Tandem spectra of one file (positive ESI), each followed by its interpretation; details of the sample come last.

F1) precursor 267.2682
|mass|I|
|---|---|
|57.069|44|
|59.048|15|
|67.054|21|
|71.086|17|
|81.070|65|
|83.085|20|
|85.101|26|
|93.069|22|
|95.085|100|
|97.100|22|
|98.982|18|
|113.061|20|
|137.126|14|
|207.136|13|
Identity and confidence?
Composition C18H35O+; not identified further. Class: Fatty Acyls. Elutes at 16.3 min.
Assigned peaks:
  57.069: C4H9+
  59.048: C3H7O+
  67.054: C5H7+
  71.086: C5H11+
  81.070: C6H9+
  83.085: C6H11+
  85.101: C6H13+
  93.069: C7H9+
  95.085: C7H11+

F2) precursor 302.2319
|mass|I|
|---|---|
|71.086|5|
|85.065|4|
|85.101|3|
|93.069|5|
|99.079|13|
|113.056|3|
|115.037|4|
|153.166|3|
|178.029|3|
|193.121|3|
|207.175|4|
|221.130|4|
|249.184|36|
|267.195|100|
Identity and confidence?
C16H32NO4+; most likely C16H28O4 as [M+NH4]+. No structure assigned. Elutes at 13.7 min.
Assigned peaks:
  71.086: C5H11+
  85.065: C5H9O+
  93.069: C7H9+
  207.175: C14H23O+
  249.184: C16H25O2+
  267.195: C16H27O3+

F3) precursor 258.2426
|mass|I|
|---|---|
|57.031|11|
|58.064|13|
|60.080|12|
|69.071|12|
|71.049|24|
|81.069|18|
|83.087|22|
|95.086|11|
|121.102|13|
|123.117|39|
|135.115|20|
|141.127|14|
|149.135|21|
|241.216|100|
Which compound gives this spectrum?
Composition C15H32NO2+; not identified further. Elutes at 15.3 min.
Assigned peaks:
  58.064: C3H8N+
  60.080: C3H10N+
  69.071: C5H9+
  71.049: C4H7O+
  81.069: C6H9+
  83.087: C6H11+
  95.086: C7H11+
  121.102: C9H13+
  123.117: C9H15+
  141.127: C9H17O+
  241.216: C15H29O2+

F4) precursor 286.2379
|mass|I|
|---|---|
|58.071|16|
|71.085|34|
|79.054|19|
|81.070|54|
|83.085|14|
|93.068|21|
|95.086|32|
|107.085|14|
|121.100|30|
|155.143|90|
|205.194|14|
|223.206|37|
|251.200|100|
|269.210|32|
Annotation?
C16H32NO3+; most likely C16H28O3 as [M+NH4]+. No structure assigned. Elutes at 15.7 min.
Assigned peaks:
  71.085: C5H11+
  79.054: C6H7+
  81.070: C6H9+
  83.085: C6H11+
  95.086: C7H11+
  107.085: C8H11+
  121.100: C9H13+
  155.143: C10H19O+
  223.206: C15H27O+
  251.200: C16H27O2+
  269.210: C16H29O3+

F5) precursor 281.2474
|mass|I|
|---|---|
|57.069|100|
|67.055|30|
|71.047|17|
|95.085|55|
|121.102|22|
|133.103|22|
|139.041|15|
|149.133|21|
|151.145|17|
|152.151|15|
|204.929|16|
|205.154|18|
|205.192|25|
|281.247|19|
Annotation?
Composition C18H33O2+; not identified further. Elutes at 13.9 min.
Assigned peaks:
  57.069: C4H9+
  67.055: C5H7+
  95.085: C7H11+
  121.102: C9H13+
  133.103: C10H13+
  149.133: C11H17+
  281.247: precursor

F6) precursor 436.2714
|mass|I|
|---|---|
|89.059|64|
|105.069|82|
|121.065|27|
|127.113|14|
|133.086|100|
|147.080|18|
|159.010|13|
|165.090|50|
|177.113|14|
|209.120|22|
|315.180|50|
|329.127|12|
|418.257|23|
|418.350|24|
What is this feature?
Composition C24H38NO6+; not identified further. Elutes at 15.0 min.
Assigned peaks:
  105.069: C8H9+
  121.065: C8H9O+
  127.113: C8H15O+
  147.080: C10H11O+
  165.090: C10H13O2+
  315.180: C16H27O6+
  418.257: C24H36NO5+

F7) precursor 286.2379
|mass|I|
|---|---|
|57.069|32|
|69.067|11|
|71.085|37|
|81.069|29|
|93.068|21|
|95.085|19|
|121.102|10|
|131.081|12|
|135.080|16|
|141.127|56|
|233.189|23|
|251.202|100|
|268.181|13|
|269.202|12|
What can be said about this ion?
C16H32NO3+; most likely C16H28O3 as [M+NH4]+. No structure assigned. Elutes at 15.2 min.
Assigned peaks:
  57.069: C4H9+
  71.085: C5H11+
  81.069: C6H9+
  95.085: C7H11+
  121.102: C9H13+
  135.080: C9H11O+
  141.127: C9H17O+
  233.189: C16H25O+
  251.202: C16H27O2+

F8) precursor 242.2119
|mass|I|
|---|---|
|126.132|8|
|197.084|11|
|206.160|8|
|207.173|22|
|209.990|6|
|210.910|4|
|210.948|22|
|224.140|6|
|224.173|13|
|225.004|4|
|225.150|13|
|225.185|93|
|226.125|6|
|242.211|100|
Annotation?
Composition C14H28NO2+; not identified further. Elutes at 14.8 min.
Assigned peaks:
  207.173: C14H23O+
  225.185: C14H25O2+
  242.211: precursor

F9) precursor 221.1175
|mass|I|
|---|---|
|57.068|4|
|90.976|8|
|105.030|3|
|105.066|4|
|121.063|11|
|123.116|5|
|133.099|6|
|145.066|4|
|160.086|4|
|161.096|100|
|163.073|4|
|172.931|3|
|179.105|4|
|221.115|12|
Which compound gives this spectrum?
Composition C13H17O3+; not identified further. This ion alone may not settle the call. Elutes at 15.0 min.
Assigned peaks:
  123.116: C9H15+
  161.096: C11H13O+

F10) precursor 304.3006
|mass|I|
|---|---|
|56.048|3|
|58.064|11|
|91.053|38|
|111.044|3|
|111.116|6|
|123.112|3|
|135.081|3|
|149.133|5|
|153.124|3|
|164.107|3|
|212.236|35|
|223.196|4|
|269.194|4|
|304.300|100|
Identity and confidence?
Composition C21H38N+; not identified further. Class: Benzene and substituted derivatives. Elutes at 14.4 min.
Assigned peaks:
  58.064: C3H8N+
  91.053: C7H7+
  111.116: C8H15+
  149.133: C11H17+
  304.300: precursor

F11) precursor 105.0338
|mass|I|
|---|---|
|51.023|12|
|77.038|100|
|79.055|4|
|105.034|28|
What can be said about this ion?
Best ion formula, uncertain: C7H5O+. May be an in-source fragment. Elutes at 15.4 min.
Assigned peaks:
  51.023: C4H3+
  77.038: C6H5+
  105.034: precursor

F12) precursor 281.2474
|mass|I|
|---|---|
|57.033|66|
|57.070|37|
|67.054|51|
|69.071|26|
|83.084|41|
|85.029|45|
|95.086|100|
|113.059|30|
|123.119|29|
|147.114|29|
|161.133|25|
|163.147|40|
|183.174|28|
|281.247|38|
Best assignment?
Composition C18H33O2+; not identified further. Elutes at 15.5 min.
Assigned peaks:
  57.033: C3H5O+
  57.070: C4H9+
  67.054: C5H7+
  69.071: C5H9+
  85.029: C4H5O2+
  95.086: C7H11+
  113.059: C6H9O2+
  183.174: C12H23O+
  281.247: precursor

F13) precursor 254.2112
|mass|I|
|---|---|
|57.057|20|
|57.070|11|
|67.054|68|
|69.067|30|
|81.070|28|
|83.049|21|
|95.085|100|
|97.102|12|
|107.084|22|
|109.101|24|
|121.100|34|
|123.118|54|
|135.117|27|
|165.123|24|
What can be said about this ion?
Composition C15H28NO2+; not identified further. Elutes at 14.4 min.
Assigned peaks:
  57.070: C4H9+
  67.054: C5H7+
  81.070: C6H9+
  83.049: C5H7O+
  95.085: C7H11+
  97.102: C7H13+
  109.101: C8H13+
  121.100: C9H13+
  135.117: C10H15+

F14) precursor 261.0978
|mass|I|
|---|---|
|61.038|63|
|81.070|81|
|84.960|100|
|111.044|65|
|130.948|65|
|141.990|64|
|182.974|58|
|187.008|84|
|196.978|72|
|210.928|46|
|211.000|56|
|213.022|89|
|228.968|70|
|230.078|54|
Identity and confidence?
Unknown. Elutes at 12.2 min.

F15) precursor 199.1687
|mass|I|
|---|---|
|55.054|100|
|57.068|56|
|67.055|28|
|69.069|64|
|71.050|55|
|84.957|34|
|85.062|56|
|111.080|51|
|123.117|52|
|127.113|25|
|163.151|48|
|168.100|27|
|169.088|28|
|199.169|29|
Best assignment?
Composition C12H23O2+; not identified further. Elutes at 15.4 min.
Assigned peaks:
  55.054: C4H7+
  67.055: C5H7+
  69.069: C5H9+
  71.050: C4H7O+
  111.080: C7H11O+
  123.117: C9H15+
  127.113: C8H15O+
  199.169: precursor

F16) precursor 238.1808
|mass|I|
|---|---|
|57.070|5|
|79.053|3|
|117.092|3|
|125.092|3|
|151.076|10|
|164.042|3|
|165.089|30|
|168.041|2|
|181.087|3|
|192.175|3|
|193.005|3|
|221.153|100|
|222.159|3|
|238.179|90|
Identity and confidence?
Composition C14H24NO2+; not identified further. Elutes at 14.6 min.
Assigned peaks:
  57.070: C4H9+
  151.076: C9H11O2+
  221.153: C14H21O2+
  238.179: precursor

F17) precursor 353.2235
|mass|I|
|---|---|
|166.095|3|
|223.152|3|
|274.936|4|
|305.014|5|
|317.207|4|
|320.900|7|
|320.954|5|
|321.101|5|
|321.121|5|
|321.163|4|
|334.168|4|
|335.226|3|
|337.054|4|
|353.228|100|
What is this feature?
No confident match or formula. Elutes at 12.7 min.

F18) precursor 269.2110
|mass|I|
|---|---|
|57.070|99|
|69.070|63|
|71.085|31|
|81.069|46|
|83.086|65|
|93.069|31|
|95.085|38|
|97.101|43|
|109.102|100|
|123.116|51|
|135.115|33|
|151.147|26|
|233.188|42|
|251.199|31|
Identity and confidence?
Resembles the [M+H-H2O]+ spectrum of FA 16:1 (m/z 237.2213); the precursor differs by +O2. Ion formula C16H29O3+. The scaffold is a hypothesis. Elutes at 15.8 min.
Assigned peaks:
  57.070: C4H9+
  69.070: C5H9+
  71.085: C5H11+
  81.069: C6H9+
  83.086: C6H11+
  93.069: C7H9+
  95.085: C7H11+
  97.101: C7H13+
  109.102: C8H13+
  123.116: C9H15+
  251.199: C16H27O2+

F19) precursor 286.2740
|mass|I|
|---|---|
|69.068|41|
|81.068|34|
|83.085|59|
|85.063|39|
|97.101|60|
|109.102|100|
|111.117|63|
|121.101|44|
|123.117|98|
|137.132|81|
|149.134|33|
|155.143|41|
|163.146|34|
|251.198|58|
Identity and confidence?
C17H36NO2+; most likely C17H32O2 as [M+NH4]+. No structure assigned. Elutes at 15.7 min.
Assigned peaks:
  83.085: C6H11+
  97.101: C7H13+
  109.102: C8H13+
  111.117: C8H15+
  121.101: C9H13+
  123.117: C9H15+
  137.132: C10H17+
  149.134: C11H17+
  155.143: C10H19O+

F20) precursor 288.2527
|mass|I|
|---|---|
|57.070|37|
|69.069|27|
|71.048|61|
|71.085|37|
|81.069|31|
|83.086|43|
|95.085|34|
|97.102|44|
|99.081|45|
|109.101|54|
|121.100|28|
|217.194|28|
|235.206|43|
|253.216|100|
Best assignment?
C16H34NO3+; most likely C16H30O3 as [M+NH4]+. No structure assigned. Elutes at 16.1 min.
Assigned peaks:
  57.070: C4H9+
  69.069: C5H9+
  71.048: C4H7O+
  71.085: C5H11+
  81.069: C6H9+
  83.086: C6H11+
  95.085: C7H11+
  97.102: C7H13+
  99.081: C6H11O+
  109.101: C8H13+
  217.194: C16H25+
  235.206: C16H27O+
  253.216: C16H29O2+

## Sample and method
Instrument: 6545 Q-TOF LC/MS
Study design: Bronchoalveolar lavage fluid from mice with or without induced acute respiratory distress syndrome was analysed by untargeted metabolomics. ARDS mice were treated with engineered extracellular vesicles carrying IL-10 or IL-4, and compared with sham-treated and LPS-only mice and with healthy controls.
This injection: run type: blank
Study: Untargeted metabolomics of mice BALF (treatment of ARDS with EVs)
